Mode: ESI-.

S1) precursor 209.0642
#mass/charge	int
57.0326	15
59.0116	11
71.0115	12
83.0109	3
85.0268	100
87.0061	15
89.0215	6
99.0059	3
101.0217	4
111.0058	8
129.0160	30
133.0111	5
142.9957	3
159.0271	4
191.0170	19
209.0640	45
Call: Formula C6H9F3N4O ([M-H]-), rings plus double bonds: 3. No structure assigned. CE 30.
Peak assignments: 209.0640: precursor | 111.0058: C3H2F3O- | 101.0217: C2H4F3O- | 87.0061: CH2F3O- | 85.0268: C2H4F3- | 71.0115: CH2F3-

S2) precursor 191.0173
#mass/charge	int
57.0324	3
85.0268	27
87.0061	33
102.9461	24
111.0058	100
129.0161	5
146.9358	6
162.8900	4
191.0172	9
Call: Unknown. CE 30.

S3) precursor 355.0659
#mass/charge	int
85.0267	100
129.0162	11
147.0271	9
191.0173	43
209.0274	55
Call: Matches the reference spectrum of Coumaroyl + C6H9O8. Formula C15H16O10, ion [M-H]-, structure c1cc(O)ccc1C=CC(=O)OC(C(=O)O)C(O)C(O)C(O)C(=O)O. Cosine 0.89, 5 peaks. CE 30.
Peak assignments: 209.0274: C6H9O8- | 191.0173: C6H7O7-

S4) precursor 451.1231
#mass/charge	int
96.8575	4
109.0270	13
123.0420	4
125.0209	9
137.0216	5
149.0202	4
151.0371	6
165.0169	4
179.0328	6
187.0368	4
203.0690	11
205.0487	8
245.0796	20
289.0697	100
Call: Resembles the [M-H]- spectrum of a known compound (OCC1OC(Oc2cc(O)c3c(c2)OC(c2ccc(O)cc2)C(O)C3)C(O)C(O)C1O, m/z 435.1297); the precursor differs by +O. Ion C21H23O11-, neutral C21H24O11. The formula is firmer than the structure. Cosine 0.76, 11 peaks. CE 30.
Peak assignments: 289.0697: C15H13O6- | 245.0796: C14H13O4- | 205.0487: C11H9O4- | 203.0690: C12H11O3- | 187.0368: C11H7O3- | 179.0328: C9H7O4- | 165.0169: C8H5O4-

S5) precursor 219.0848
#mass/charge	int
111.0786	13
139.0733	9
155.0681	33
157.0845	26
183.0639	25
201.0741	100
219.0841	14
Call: C9H15O6-; most likely C9H16O6 as [M-H]-. No structure assigned. CE 30.
Peak assignments: 219.0841: precursor | 201.0741: C9H13O5- | 183.0639: C9H11O4- | 157.0845: C8H13O3-

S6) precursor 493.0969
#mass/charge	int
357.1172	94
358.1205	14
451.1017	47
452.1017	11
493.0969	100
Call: Level 4: C22H15F2N8O2S-.
Peak assignments: 493.0969: precursor | 451.1017: C21H15F2N7OS-•

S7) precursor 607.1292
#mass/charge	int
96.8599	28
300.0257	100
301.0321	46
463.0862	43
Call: C27H27O16-; most likely C27H28O16 as [M-H]-. No structure assigned. CE 30.
Peak assignments: 463.0862: C21H19O12- | 301.0321: C15H9O7- | 300.0257: C15H8O7-•
Ranked candidates for C27H28O16 [M-H]-: CC(O)(CC(=O)O)CC(=O)OCC1OC(Oc2c(-c3ccc(O)c(O)c3)oc3cc(O)cc(O)c3c2=O)C(O)C(O)C1O (0.27) | CC(O)(CC(=O)O)CC(=O)OC1C(CO)OC(Oc2cc3oc(-c4ccc(O)c(O)c4)cc(=O)c3c(O)c2O)C(O)C1O (0.04) | something else (0.69)

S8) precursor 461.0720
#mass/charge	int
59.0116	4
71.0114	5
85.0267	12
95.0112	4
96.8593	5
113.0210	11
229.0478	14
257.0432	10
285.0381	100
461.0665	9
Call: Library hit: Kaempferol 3-glucuronide; C21H18O12; [M-H]-; O=C(O)C1OC(Oc2c(-c3ccc(O)cc3)oc3cc(O)cc(O)c3c2=O)C(O)C(O)C1O. A positional isomer or stereoisomer could give the same spectrum. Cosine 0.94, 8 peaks. CE 30.
Peak assignments: 461.0665: precursor | 285.0381: C15H9O6- | 257.0432: C14H9O5- | 229.0478: C13H9O4-

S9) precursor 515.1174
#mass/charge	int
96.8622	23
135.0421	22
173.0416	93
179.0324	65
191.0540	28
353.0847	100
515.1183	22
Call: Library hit: 3,4-di-O-caffeoylquinic acid; C25H24O12; [M-H]-; O=C(C=Cc1ccc(O)c(O)c1)OC1CC(O)(C(=O)O)CC(O)C1OC(=O)C=Cc1ccc(O)c(O)c1. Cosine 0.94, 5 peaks. CE 30.
Peak assignments: 515.1183: precursor | 353.0847: C16H17O9- | 191.0540: C7H11O6- quinate | 179.0324: C9H7O4- caffeate

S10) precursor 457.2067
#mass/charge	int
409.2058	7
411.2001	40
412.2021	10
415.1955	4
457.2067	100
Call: Composition C22H33O10-; not identified further.
Peak assignments: 457.2067: precursor | 415.1955: C20H31O9- | 411.2001: C21H31O8-

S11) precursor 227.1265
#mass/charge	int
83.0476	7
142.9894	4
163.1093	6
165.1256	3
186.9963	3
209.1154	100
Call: C12H19O4-; most likely C12H20O4 as [M-H]-. No structure assigned. CE 30.
Peak assignments: 209.1154: C12H17O3-

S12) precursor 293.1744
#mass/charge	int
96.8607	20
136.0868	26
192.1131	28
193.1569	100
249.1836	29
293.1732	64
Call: C17H25O4-; most likely C17H26O4 as [M-H]-. No structure assigned. CE 30.
Peak assignments: 293.1732: precursor | 249.1836: C16H25O2- | 193.1569: C13H21O- | 192.1131: C12H16O2-• | 136.0868: C9H12O-•
